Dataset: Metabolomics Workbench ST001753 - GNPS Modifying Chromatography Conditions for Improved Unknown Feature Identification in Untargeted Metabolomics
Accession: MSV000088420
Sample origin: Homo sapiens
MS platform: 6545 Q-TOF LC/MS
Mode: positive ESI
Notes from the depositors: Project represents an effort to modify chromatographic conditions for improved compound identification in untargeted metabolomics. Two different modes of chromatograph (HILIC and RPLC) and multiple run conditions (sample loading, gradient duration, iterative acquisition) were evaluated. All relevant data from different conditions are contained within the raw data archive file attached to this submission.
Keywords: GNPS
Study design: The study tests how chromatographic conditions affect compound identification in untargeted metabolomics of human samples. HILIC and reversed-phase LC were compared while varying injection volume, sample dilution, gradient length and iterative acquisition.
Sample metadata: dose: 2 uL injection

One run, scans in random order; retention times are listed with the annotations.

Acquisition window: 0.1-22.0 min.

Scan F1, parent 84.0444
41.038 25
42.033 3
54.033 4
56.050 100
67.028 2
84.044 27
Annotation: Composition C4H6NO+; not identified further. (p = 1.00). It comes off at 12.6 min.
Fragment ions: 84.044 C4H6NO+ (precursor); 56.050 C3H6N+ (loss of CO); 41.038 C3H5+ (loss of HNCO)

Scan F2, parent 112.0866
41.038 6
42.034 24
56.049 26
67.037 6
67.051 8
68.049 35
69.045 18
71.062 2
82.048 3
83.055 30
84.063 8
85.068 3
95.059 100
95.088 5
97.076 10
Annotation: Ion formula probably C5H10N3+. Another ion of the same compound would help confirm this. (p = 0.90). It comes off at 13.0 min.
Fragment ions: 95.059 C5H7N2+ (loss of NH3); 69.045 C3H5N2+ (loss of C2H5N); 68.049 C4H6N+ (loss of CH4N2); 56.049 C3H6N+ (loss of C2H4N2); 42.034 C2H4N+ (loss of C3H6N2); 41.038 C3H5+ (loss of C2H5N3)

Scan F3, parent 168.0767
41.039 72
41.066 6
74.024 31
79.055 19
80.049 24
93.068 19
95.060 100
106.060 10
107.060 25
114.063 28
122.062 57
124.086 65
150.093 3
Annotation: C7H9N3O2, seen as [M+H]+; assigned to Spinacine, O=C(O)C1Cc2[nH]cnc2CN1. Likely class: Carboxylic acids and derivatives. (p = 0.91). It comes off at 12.6 min.
Fragment ions: 124.086 C6H10N3+ (loss of CO2); 107.060 C6H7N2+ (loss of CH3NO2); 95.060 C5H7N2+ (loss of C2H3NO2); 80.049 C5H6N+ (loss of C2H4N2O2); 79.055 C6H7+ (loss of CH3N3O2); 74.024 C2H4NO2+ (loss of C5H6N2); 41.039 C3H5+ (loss of C4H5N3O2)
Chance of each structure for C7H9N3O2 [M+H]+: 0.91 Spinacine, O=C(O)C1Cc2[nH]cnc2CN1; 0.09 something else

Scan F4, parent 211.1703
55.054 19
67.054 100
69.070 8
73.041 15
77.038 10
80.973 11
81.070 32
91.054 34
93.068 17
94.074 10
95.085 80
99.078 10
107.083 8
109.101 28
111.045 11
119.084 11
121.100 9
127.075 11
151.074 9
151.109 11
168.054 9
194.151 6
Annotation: Composition C13H23O2+; not identified further. (p = 1.00). It comes off at 21.9 min.
Fragment ions: 127.075 C7H11O2+ (loss of C6H12); 109.101 C8H13+ (loss of C5H10O2); 95.085 C7H11+ (loss of C6H12O2); 91.054 C7H7+ (loss of C6H16O2); 81.070 C6H9+ (loss of C7H14O2); 77.038 C6H5+ (loss of C7H18O2); 69.070 C5H9+ (loss of C8H14O2); 67.054 C5H7+ (loss of C8H16O2); 55.054 C4H7+ (loss of C9H16O2)

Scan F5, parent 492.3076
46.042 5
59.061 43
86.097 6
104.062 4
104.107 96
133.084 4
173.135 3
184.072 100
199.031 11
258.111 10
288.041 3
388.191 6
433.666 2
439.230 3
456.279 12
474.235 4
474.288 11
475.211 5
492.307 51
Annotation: LPC 16:2, C24H46NO7P, [M+H]+; lysophosphatidylcholine by its class-specific fragments. It comes off at 6.1 min.
Fragment ions: 492.307 C24H47NO7P+ (precursor); 184.072 C5H15NO4P+; 104.107 C5H14NO+; 86.097 C5H12N+

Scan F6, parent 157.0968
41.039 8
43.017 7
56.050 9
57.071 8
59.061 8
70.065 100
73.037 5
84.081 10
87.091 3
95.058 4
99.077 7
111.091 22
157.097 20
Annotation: Ion C7H13N2O2+, likely [M+H]+ of C7H12N2O2; structure open. Likely class: Carboxylic acids and derivatives. (p = 0.85). It comes off at 8.7 min.
Fragment ions: 157.097 C7H13N2O2+ (precursor); 111.091 C6H11N2+ (loss of CH2O2); 84.081 C5H10N+ (loss of C2H3NO2); 70.065 C4H8N+ (loss of C3H5NO2); 59.061 C2H7N2+ (loss of C5H6O2); 57.071 C4H9+ (loss of C3H4N2O2); 56.050 C3H6N+ (loss of C4H7NO2); 43.017 C2H3O+ (loss of C5H10N2O); 41.039 C3H5+ (loss of C4H8N2O2)

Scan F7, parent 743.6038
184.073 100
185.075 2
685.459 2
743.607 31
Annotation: sphingomyelin; SM 37:2;O2; C42H83N2O6P; [M+H]+. It comes off at 5.4 min.
Fragment ions: 743.607 C42H84N2O6P+ (precursor); 184.073 C5H15NO4P+

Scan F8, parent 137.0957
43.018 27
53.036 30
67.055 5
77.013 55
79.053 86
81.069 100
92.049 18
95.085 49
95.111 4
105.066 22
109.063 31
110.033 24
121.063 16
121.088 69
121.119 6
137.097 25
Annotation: Composition C9H13O+; not identified further. (p = 0.92). It comes off at 21.2 min.
Fragment ions: 137.097 C9H13O+ (precursor); 121.063 C8H9O+ (loss of CH4); 109.063 C7H9O+ (loss of C2H4); 95.085 C7H11+ (loss of C2H2O); 81.069 C6H9+ (loss of C3H4O); 79.053 C6H7+ (loss of C3H6O); 67.055 C5H7+ (loss of C4H6O); 43.018 C2H3O+ (loss of C7H10)

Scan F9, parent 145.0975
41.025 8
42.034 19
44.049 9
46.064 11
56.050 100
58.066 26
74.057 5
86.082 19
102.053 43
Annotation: Ion C6H13N2O2+, likely [M+H]+ of C6H12N2O2; structure open. (p = 0.96). It comes off at 14.1 min.
Fragment ions: 58.066 C3H8N+ (loss of C3H5NO2); 56.050 C3H6N+ (loss of C3H7NO2); 46.064 C2H8N+ (loss of C4H5NO2); 44.049 C2H6N+ (loss of C4H7NO2); 42.034 C2H4N+ (loss of C4H9NO2)

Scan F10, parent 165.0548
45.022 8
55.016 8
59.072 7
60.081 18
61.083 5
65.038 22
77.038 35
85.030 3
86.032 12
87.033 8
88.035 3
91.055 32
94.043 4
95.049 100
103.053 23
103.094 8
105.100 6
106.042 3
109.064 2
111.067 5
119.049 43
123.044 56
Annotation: Composition C9H9O3+; not identified further. (p = 1.00). It comes off at 9.5 min.
Fragment ions: 123.044 C7H7O2+ (loss of C2H2O); 119.049 C8H7O+ (loss of CH2O2); 95.049 C6H7O+ (loss of C3H2O2); 91.055 C7H7+ (loss of C2H2O3); 77.038 C6H5+ (loss of C3H4O3); 65.038 C5H5+ (loss of C4H4O3)

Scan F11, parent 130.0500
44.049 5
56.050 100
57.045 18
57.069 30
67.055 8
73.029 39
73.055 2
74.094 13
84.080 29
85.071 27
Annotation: Composition C5H8NO3+; not identified further. Likely class: Carboxylic acids and derivatives. (p = 1.00). It comes off at 14.4 min.
Fragment ions: 73.029 C3H5O2+ (loss of C2H3NO); 56.050 C3H6N+ (loss of C2H2O3); 44.049 C2H6N+ (loss of C3H2O3)
Chance of each structure for C5H7NO3 [M+H]+: 0.18 Pyroglutamic acid, O=C1CCC(C(=O)O)N1; 0.11 1-formylazetidine-2-carboxylic acid, O=CN1CCC1C(=O)O; 0.71 something else

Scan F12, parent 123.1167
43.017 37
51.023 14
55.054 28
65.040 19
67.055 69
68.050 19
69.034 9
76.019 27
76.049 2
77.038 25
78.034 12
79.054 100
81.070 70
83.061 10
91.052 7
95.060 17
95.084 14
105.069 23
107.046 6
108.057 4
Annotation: Composition C9H15+; not identified further. (p = 0.98). It comes off at 21.8 min.
Fragment ions: 81.070 C6H9+ (loss of C3H6); 79.054 C6H7+ (loss of C3H8); 67.055 C5H7+ (loss of C4H8); 65.040 C5H5+ (loss of C4H10); 55.054 C4H7+ (loss of C5H8); 51.023 C4H3+ (loss of C5H12)

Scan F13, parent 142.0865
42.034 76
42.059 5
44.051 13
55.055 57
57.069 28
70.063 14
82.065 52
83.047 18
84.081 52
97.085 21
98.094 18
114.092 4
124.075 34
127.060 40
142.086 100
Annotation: Composition C7H12NO2+; not identified further. (p = 0.99). It comes off at 7.5 min.
Fragment ions: 142.086 C7H12NO2+ (precursor); 124.075 C7H10NO+ (loss of H2O); 114.092 C6H12NO+ (loss of CO); 84.081 C5H10N+ (loss of C2H2O2); 82.065 C5H8N+ (loss of C2H4O2); 57.069 C4H9+ (loss of C3H3NO2); 55.055 C4H7+ (loss of C3H5NO2); 42.034 C2H4N+ (loss of C5H8O2)

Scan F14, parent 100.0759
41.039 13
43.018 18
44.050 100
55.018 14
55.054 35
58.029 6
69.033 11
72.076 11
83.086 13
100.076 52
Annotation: Ion C5H10NO+, likely [M+H]+ of C5H9NO; structure open. (p = 0.97). It comes off at 20.0 min.
Fragment ions: 100.076 C5H10NO+ (precursor); 69.033 C4H5O+ (loss of CH5N); 58.029 C2H4NO+ (loss of C3H6); 55.054 C4H7+ (loss of CH3NO); 55.018 C3H3O+ (loss of C2H7N); 44.050 C2H6N+ (loss of C3H4O); 43.018 C2H3O+ (loss of C3H7N); 41.039 C3H5+ (loss of C2H5NO)

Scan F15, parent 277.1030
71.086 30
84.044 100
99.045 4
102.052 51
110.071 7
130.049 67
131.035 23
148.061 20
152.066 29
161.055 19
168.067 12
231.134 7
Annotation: Ion C10H17N2O7+, likely [M+H]+ of C10H16N2O7; structure open. Likely class: Carboxylic acids and derivatives. (p = 0.93). It comes off at 13.5 min.
Fragment ions: 161.055 C5H9N2O4+ (loss of C5H8O3); 148.061 C5H10NO4+ (loss of C5H7NO3); 130.049 C5H8NO3+ (loss of C5H9NO4); 84.044 C4H6NO+ (loss of C6H11NO6); 71.086 C5H11+
Chance of each structure for C10H16N2O7 [M+H]+: 0.16 .gamma.-Glutamyl-L-glutamic Acid, NC(CCC(=O)NC(CCC(=O)O)C(=O)O)C(=O)O; 0.07 Glu-glu, NC(CCC(=O)O)C(=O)NC(CCC(=O)O)C(=O)O; 0.77 something else

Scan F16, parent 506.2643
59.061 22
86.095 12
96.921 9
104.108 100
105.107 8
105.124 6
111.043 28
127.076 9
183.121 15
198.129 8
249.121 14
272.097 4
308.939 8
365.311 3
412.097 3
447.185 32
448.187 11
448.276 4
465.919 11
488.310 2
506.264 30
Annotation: [M+K]+ of LPC 14:0, C22H46NO7P. (p = 1.00). It comes off at 6.2 min.
Fragment ions: 506.264 C22H46KNO7P+ (precursor); 198.129 C14H16N+; 127.076 C7H11O2+; 111.043 C6H7O2+; 104.108 C5H14NO+; 86.095 C5H12N+

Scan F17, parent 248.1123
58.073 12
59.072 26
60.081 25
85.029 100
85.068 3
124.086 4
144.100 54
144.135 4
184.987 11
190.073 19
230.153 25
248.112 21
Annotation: CAR 3:1;O2, C10H17NO6, [M+H]+; acylcarnitine by its class-specific fragments. It comes off at 12.4 min.
Fragment ions: 248.112 C10H18NO6+ (precursor); 85.029 C4H5O2+ (loss of C6H13NO4); 60.081 C3H10N+ (loss of C7H8O6)
